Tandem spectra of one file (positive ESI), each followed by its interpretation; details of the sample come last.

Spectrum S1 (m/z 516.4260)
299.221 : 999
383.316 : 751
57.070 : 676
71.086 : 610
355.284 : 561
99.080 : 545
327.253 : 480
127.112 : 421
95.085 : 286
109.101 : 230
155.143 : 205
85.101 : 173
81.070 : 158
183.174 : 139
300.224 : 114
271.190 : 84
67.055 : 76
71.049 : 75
Tentative composition C29H58NO6+. Observed at 9.9 min.
Annotated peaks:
m/z 383.316 C23H43O4+
m/z 355.284 C21H39O4+
m/z 327.253 C19H35O4+
m/z 299.221 C17H31O4+
m/z 271.190 C15H27O4+
m/z 183.174 C12H23O+
m/z 155.143 C10H19O+
m/z 127.112 C8H15O+
m/z 109.101 C8H13+
m/z 99.080 C6H11O+
m/z 95.085 C7H11+
m/z 85.101 C6H13+
m/z 81.070 C6H9+
m/z 71.086 C5H11+
m/z 71.049 C4H7O+
m/z 67.055 C5H7+
m/z 57.070 C4H9+

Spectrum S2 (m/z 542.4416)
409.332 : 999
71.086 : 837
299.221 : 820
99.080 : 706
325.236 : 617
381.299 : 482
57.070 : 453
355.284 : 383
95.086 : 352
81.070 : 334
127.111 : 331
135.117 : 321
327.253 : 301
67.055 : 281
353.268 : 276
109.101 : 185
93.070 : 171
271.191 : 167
The ion is C31H60NO6+. Class: Glycerolipids. Observed at 9.9 min.
Annotated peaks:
m/z 409.332 C25H45O4+
m/z 381.299 C23H41O4+
m/z 355.284 C21H39O4+
m/z 353.268 C21H37O4+
m/z 327.253 C19H35O4+
m/z 325.236 C19H33O4+
m/z 299.221 C17H31O4+
m/z 271.191 C15H27O4+
m/z 135.117 C10H15+
m/z 127.111 C8H15O+
m/z 109.101 C8H13+
m/z 99.080 C6H11O+
m/z 95.086 C7H11+
m/z 93.070 C7H9+
m/z 81.070 C6H9+
m/z 71.086 C5H11+
m/z 67.055 C5H7+
m/z 57.070 C4H9+

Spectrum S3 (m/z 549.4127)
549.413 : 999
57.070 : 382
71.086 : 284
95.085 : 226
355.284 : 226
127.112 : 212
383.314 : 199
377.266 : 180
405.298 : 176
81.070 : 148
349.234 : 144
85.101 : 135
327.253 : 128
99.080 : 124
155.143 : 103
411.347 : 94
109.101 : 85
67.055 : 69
Likely formula C31H58O6 ([M+Na]+, ion C31H58NaO6+). Observed at 10.1 min.
Annotated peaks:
m/z 549.413 precursor
m/z 411.347 C25H47O4+
m/z 405.298 C23H42NaO4+
m/z 377.266 C21H38NaO4+
m/z 355.284 C21H39O4+
m/z 349.234 C19H34NaO4+
m/z 327.253 C19H35O4+
m/z 155.143 C10H19O+
m/z 127.112 C8H15O+
m/z 109.101 C8H13+
m/z 99.080 C6H11O+
m/z 95.085 C7H11+
m/z 85.101 C6H13+
m/z 81.070 C6H9+
m/z 71.086 C5H11+
m/z 67.055 C5H7+
m/z 57.070 C4H9+

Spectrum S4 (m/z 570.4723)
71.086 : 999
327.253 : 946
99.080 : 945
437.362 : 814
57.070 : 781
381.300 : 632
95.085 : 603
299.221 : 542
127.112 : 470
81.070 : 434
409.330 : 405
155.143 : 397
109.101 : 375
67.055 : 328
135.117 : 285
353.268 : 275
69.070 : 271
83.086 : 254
Lipid: TG 30:1 (C33H60O6, [M+NH4]+). Observed at 10.2 min.
Annotated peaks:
m/z 437.362 C27H49O4+
m/z 409.330 C25H45O4+
m/z 381.300 C23H41O4+
m/z 353.268 C21H37O4+
m/z 327.253 C19H35O4+
m/z 299.221 C17H31O4+
m/z 155.143 C10H19O+
m/z 135.117 C10H15+
m/z 127.112 C8H15O+
m/z 109.101 C8H13+
m/z 99.080 C6H11O+
m/z 95.085 C7H11+
m/z 83.086 C6H11+
m/z 81.070 C6H9+
m/z 71.086 C5H11+
m/z 69.070 C5H9+
m/z 67.055 C5H7+
m/z 57.070 C4H9+

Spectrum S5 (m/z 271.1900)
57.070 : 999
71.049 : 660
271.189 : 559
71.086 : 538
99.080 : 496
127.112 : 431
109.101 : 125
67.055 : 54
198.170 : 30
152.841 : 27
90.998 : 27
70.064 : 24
The ion is C15H27O4+. Possibly formed in the source. Observed at 10.2 min.
Annotated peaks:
m/z 271.189 precursor
m/z 127.112 C8H15O+
m/z 109.101 C8H13+
m/z 99.080 C6H11O+
m/z 71.086 C5H11+
m/z 71.049 C4H7O+
m/z 67.055 C5H7+
m/z 57.070 C4H9+

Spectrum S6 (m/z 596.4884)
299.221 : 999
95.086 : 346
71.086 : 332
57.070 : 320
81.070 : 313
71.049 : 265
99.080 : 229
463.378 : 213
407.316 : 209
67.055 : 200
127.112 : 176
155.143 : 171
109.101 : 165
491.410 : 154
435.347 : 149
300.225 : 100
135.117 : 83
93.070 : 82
Lipid: TG 32:2 (C35H62O6, [M+NH4]+). Observed at 10.3 min.
Annotated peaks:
m/z 491.410 C31H55O4+
m/z 463.378 C29H51O4+
m/z 435.347 C27H47O4+
m/z 407.316 C25H43O4+
m/z 299.221 C17H31O4+
m/z 155.143 C10H19O+
m/z 135.117 C10H15+
m/z 127.112 C8H15O+
m/z 109.101 C8H13+
m/z 99.080 C6H11O+
m/z 95.086 C7H11+
m/z 93.070 C7H9+
m/z 81.070 C6H9+
m/z 71.086 C5H11+
m/z 71.049 C4H7O+
m/z 67.055 C5H7+
m/z 57.070 C4H9+

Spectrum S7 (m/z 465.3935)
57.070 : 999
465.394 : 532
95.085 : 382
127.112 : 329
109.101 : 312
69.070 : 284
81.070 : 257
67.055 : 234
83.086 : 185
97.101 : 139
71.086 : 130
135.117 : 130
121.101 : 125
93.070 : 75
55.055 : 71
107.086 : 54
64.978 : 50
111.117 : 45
Likely formula C29H54O5 ([M+H-H2O]+, ion C29H53O4+). Observed at 10.3 min.
Annotated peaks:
m/z 465.394 precursor
m/z 135.117 C10H15+
m/z 127.112 C8H15O+
m/z 121.101 C9H13+
m/z 111.117 C8H15+
m/z 109.101 C8H13+
m/z 107.086 C8H11+
m/z 97.101 C7H13+
m/z 95.085 C7H11+
m/z 93.070 C7H9+
m/z 83.086 C6H11+
m/z 81.070 C6H9+
m/z 71.086 C5H11+
m/z 69.070 C5H9+
m/z 67.055 C5H7+
m/z 57.070 C4H9+
m/z 55.055 C4H7+

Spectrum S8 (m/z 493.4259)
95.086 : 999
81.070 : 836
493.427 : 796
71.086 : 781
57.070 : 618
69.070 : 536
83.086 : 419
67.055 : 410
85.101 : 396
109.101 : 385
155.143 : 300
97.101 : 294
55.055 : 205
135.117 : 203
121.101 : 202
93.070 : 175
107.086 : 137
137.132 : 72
The ion is C31H57O4+. Class: Glycerolipids. Observed at 10.7 min.
Annotated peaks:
m/z 493.427 precursor
m/z 155.143 C10H19O+
m/z 137.132 C10H17+
m/z 135.117 C10H15+
m/z 121.101 C9H13+
m/z 109.101 C8H13+
m/z 107.086 C8H11+
m/z 97.101 C7H13+
m/z 95.086 C7H11+
m/z 93.070 C7H9+
m/z 85.101 C6H13+
m/z 83.086 C6H11+
m/z 81.070 C6H9+
m/z 71.086 C5H11+
m/z 69.070 C5H9+
m/z 67.055 C5H7+
m/z 57.070 C4H9+
m/z 55.055 C4H7+

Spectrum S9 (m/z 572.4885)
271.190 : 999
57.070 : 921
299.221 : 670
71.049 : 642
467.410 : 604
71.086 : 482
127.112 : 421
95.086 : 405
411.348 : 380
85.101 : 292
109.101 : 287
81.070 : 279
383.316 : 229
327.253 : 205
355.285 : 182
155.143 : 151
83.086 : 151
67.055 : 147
triacylglycerol; TG 30:0; C33H62O6; [M+NH4]+. Observed at 10.7 min.
Annotated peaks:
m/z 467.410 C29H55O4+
m/z 411.348 C25H47O4+
m/z 383.316 C23H43O4+
m/z 355.285 C21H39O4+
m/z 327.253 C19H35O4+
m/z 299.221 C17H31O4+
m/z 271.190 C15H27O4+
m/z 155.143 C10H19O+
m/z 127.112 C8H15O+
m/z 109.101 C8H13+
m/z 95.086 C7H11+
m/z 85.101 C6H13+
m/z 83.086 C6H11+
m/z 81.070 C6H9+
m/z 71.086 C5H11+
m/z 71.049 C4H7O+
m/z 67.055 C5H7+
m/z 57.070 C4H9+

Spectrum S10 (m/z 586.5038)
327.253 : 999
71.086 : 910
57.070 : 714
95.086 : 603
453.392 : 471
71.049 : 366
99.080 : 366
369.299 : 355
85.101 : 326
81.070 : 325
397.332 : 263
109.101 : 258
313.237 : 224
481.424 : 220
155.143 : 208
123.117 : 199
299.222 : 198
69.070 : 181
triacylglycerol; TG 31:0; C34H64O6; [M+NH4]+. Observed at 10.8 min.
Annotated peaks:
m/z 481.424 C30H57O4+
m/z 453.392 C28H53O4+
m/z 397.332 C24H45O4+
m/z 369.299 C22H41O4+
m/z 327.253 C19H35O4+
m/z 313.237 C18H33O4+
m/z 299.222 C17H31O4+
m/z 155.143 C10H19O+
m/z 123.117 C9H15+
m/z 109.101 C8H13+
m/z 99.080 C6H11O+
m/z 95.086 C7H11+
m/z 85.101 C6H13+
m/z 81.070 C6H9+
m/z 71.086 C5H11+
m/z 71.049 C4H7O+
m/z 69.070 C5H9+
m/z 57.070 C4H9+

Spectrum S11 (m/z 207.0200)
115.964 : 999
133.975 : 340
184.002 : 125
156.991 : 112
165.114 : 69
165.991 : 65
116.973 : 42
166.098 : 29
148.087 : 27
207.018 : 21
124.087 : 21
No confident match or formula. Observed at 10.9 min.

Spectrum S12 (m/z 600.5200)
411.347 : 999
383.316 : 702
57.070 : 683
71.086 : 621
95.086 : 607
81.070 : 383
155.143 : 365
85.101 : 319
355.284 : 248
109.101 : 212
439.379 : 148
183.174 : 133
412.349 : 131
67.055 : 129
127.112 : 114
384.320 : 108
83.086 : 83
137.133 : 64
[M+NH4]+ of TG 32:0, C35H66O6 (rule-based lipid annotation). Sum composition; the individual chains are not resolved. Observed at 10.9 min.
Annotated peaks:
m/z 439.379 C27H51O4+
m/z 411.347 C25H47O4+
m/z 383.316 C23H43O4+
m/z 355.284 C21H39O4+
m/z 183.174 C12H23O+
m/z 155.143 C10H19O+
m/z 137.133 C10H17+
m/z 127.112 C8H15O+
m/z 109.101 C8H13+
m/z 95.086 C7H11+
m/z 85.101 C6H13+
m/z 83.086 C6H11+
m/z 81.070 C6H9+
m/z 71.086 C5H11+
m/z 67.055 C5H7+
m/z 57.070 C4H9+

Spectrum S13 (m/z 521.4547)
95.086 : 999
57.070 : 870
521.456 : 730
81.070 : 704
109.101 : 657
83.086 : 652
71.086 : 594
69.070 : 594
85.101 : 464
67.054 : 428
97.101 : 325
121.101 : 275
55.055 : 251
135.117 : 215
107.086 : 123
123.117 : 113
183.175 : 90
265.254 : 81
Likely formula C33H62O5 ([M+H-H2O]+, ion C33H61O4+). Class: Glycerolipids. Observed at 11.2 min.
Annotated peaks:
m/z 521.456 precursor
m/z 265.254 C18H33O+
m/z 183.175 C12H23O+
m/z 135.117 C10H15+
m/z 123.117 C9H15+
m/z 121.101 C9H13+
m/z 109.101 C8H13+
m/z 107.086 C8H11+
m/z 97.101 C7H13+
m/z 95.086 C7H11+
m/z 85.101 C6H13+
m/z 83.086 C6H11+
m/z 81.070 C6H9+
m/z 71.086 C5H11+
m/z 69.070 C5H9+
m/z 67.054 C5H7+
m/z 57.070 C4H9+
m/z 55.055 C4H7+

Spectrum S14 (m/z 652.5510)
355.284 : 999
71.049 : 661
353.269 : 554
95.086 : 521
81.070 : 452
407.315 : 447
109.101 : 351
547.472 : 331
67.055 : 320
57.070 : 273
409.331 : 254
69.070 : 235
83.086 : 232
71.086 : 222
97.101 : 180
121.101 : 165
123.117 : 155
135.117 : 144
triacylglycerol; TG 36:2; C39H70O6; [M+NH4]+. Sum composition; the individual chains are not resolved. Observed at 11.2 min.
Annotated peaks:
m/z 547.472 C35H63O4+
m/z 409.331 C25H45O4+
m/z 407.315 C25H43O4+
m/z 355.284 C21H39O4+
m/z 353.269 C21H37O4+
m/z 135.117 C10H15+
m/z 123.117 C9H15+
m/z 121.101 C9H13+
m/z 109.101 C8H13+
m/z 97.101 C7H13+
m/z 95.086 C7H11+
m/z 83.086 C6H11+
m/z 81.070 C6H9+
m/z 71.086 C5H11+
m/z 71.049 C4H7O+
m/z 69.070 C5H9+
m/z 67.055 C5H7+
m/z 57.070 C4H9+

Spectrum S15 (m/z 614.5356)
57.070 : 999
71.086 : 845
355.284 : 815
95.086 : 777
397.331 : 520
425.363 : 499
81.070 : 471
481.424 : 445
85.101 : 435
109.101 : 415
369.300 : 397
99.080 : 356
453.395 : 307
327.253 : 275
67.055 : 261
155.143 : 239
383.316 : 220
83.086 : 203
triacylglycerol; TG 33:0; C36H68O6; [M+NH4]+. Observed at 11.3 min.
Annotated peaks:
m/z 481.424 C30H57O4+
m/z 453.395 C28H53O4+
m/z 425.363 C26H49O4+
m/z 397.331 C24H45O4+
m/z 383.316 C23H43O4+
m/z 369.300 C22H41O4+
m/z 355.284 C21H39O4+
m/z 327.253 C19H35O4+
m/z 155.143 C10H19O+
m/z 109.101 C8H13+
m/z 99.080 C6H11O+
m/z 95.086 C7H11+
m/z 85.101 C6H13+
m/z 83.086 C6H11+
m/z 81.070 C6H9+
m/z 71.086 C5H11+
m/z 67.055 C5H7+
m/z 57.070 C4H9+

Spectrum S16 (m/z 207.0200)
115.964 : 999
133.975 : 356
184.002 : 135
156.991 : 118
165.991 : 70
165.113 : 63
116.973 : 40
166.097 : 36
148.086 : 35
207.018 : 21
Not annotated. Observed at 11.4 min.

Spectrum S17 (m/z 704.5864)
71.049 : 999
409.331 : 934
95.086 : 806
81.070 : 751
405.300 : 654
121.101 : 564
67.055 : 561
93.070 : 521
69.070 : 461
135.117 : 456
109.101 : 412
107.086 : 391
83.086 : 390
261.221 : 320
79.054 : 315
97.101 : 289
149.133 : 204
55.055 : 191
Likely formula C43H74O6 ([M+NH4]+, ion C43H78NO6+). Observed at 11.4 min.
Annotated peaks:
m/z 409.331 C25H45O4+
m/z 405.300 C25H41O4+
m/z 261.221 C18H29O+
m/z 149.133 C11H17+
m/z 135.117 C10H15+
m/z 121.101 C9H13+
m/z 109.101 C8H13+
m/z 107.086 C8H11+
m/z 97.101 C7H13+
m/z 95.086 C7H11+
m/z 93.070 C7H9+
m/z 83.086 C6H11+
m/z 81.070 C6H9+
m/z 79.054 C6H7+
m/z 71.049 C4H7O+
m/z 69.070 C5H9+
m/z 67.055 C5H7+
m/z 55.055 C4H7+

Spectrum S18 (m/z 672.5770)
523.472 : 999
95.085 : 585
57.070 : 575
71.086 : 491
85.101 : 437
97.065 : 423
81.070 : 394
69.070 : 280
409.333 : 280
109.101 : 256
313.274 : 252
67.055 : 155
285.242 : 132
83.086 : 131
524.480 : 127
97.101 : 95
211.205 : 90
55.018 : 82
The ion is C39H78NO7+. Observed at 11.4 min.
Annotated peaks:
m/z 523.472 C33H63O4+
m/z 313.274 C19H37O3+
m/z 285.242 C17H33O3+
m/z 211.205 C14H27O+
m/z 109.101 C8H13+
m/z 97.101 C7H13+
m/z 97.065 C6H9O+
m/z 95.085 C7H11+
m/z 85.101 C6H13+
m/z 83.086 C6H11+
m/z 81.070 C6H9+
m/z 71.086 C5H11+
m/z 69.070 C5H9+
m/z 67.055 C5H7+
m/z 57.070 C4H9+
m/z 55.018 C3H3O+

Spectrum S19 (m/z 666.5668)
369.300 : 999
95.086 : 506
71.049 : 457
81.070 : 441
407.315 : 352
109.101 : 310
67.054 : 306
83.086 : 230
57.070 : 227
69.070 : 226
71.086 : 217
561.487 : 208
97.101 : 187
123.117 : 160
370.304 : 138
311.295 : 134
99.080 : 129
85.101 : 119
Likely formula C40H72O6 ([M+NH4]+, ion C40H76NO6+). Class: Glycerolipids. Observed at 11.5 min.
Annotated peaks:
m/z 561.487 C36H65O4+
m/z 407.315 C25H43O4+
m/z 369.300 C22H41O4+
m/z 311.295 C20H39O2+
m/z 123.117 C9H15+
m/z 109.101 C8H13+
m/z 99.080 C6H11O+
m/z 97.101 C7H13+
m/z 95.086 C7H11+
m/z 85.101 C6H13+
m/z 83.086 C6H11+
m/z 81.070 C6H9+
m/z 71.086 C5H11+
m/z 71.049 C4H7O+
m/z 69.070 C5H9+
m/z 67.054 C5H7+
m/z 57.070 C4H9+

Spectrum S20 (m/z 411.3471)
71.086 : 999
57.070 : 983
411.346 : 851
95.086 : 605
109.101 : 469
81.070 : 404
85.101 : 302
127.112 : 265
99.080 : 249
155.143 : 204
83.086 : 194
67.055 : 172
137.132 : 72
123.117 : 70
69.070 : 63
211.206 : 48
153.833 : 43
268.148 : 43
The ion is C25H47O4+. Observed at 11.6 min.
Annotated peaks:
m/z 411.346 precursor
m/z 211.206 C14H27O+
m/z 155.143 C10H19O+
m/z 137.132 C10H17+
m/z 127.112 C8H15O+
m/z 123.117 C9H15+
m/z 109.101 C8H13+
m/z 99.080 C6H11O+
m/z 95.086 C7H11+
m/z 85.101 C6H13+
m/z 83.086 C6H11+
m/z 81.070 C6H9+
m/z 71.086 C5H11+
m/z 69.070 C5H9+
m/z 67.055 C5H7+
m/z 57.070 C4H9+

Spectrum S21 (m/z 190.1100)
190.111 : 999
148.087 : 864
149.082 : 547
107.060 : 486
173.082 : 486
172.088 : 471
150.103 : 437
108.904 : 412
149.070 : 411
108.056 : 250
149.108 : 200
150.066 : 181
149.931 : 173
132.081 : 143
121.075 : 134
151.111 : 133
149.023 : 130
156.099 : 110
The ion is C9H12N5+. Observed at 11.7 min.
Annotated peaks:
m/z 190.111 precursor
m/z 173.082 C9H9N4+
m/z 150.103 C8H12N3+
m/z 149.082 C7H9N4+
m/z 149.070 C6H7N5+•
m/z 148.087 C8H10N3+
m/z 121.075 C7H9N2+
m/z 108.056 C5H6N3+
m/z 107.060 C6H7N2+

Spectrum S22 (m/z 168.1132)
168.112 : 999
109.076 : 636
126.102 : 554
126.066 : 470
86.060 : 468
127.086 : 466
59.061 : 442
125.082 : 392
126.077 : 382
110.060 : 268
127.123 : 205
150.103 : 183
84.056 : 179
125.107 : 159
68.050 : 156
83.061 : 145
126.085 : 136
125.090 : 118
The ion is C8H14N3O+. Observed at 11.8 min.
Annotated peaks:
m/z 168.112 precursor
m/z 150.103 C8H12N3+
m/z 127.086 C6H11N2O+
m/z 126.102 C6H12N3+
m/z 126.066 C5H8N3O+
m/z 125.107 C7H13N2+
m/z 110.060 C6H8NO+
m/z 109.076 C6H9N2+
m/z 86.060 C4H8NO+
m/z 84.056 C3H6N3+
m/z 83.061 C4H7N2+
m/z 68.050 C4H6N+
m/z 59.061 C2H7N2+

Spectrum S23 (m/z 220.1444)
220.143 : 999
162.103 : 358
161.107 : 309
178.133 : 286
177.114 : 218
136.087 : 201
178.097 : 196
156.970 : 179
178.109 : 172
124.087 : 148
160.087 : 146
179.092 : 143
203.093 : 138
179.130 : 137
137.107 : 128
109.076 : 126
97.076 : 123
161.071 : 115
Unassigned. Observed at 11.8 min.

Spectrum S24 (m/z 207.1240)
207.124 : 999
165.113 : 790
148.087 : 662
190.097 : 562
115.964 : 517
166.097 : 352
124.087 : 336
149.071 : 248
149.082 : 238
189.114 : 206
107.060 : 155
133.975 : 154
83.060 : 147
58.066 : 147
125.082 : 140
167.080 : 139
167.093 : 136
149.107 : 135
The ion is C10H15N4O+. Observed at 11.8 min.
Annotated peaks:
m/z 207.124 precursor
m/z 190.097 C10H12N3O+
m/z 189.114 C10H13N4+
m/z 167.093 C7H11N4O+
m/z 166.097 C8H12N3O+
m/z 165.113 C8H13N4+
m/z 149.107 C9H13N2+
m/z 149.082 C7H9N4+
m/z 149.071 C8H9N2O+
m/z 148.087 C8H10N3+
m/z 125.082 C5H9N4+
m/z 124.087 C6H10N3+
m/z 107.060 C6H7N2+
m/z 83.060 C4H7N2+
m/z 58.066 C3H8N+

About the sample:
Source given for the study: food fermentation metagenome
MS platform: Q Exactive
Preparation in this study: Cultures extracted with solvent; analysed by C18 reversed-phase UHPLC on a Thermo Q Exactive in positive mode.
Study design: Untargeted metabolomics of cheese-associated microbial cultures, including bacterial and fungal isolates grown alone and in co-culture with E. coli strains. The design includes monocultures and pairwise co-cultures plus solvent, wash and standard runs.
Method: C18 RP-UHPLC positive, Q Exactive
Treatment: monoculture
Project: cheese cultures - Jan 2018
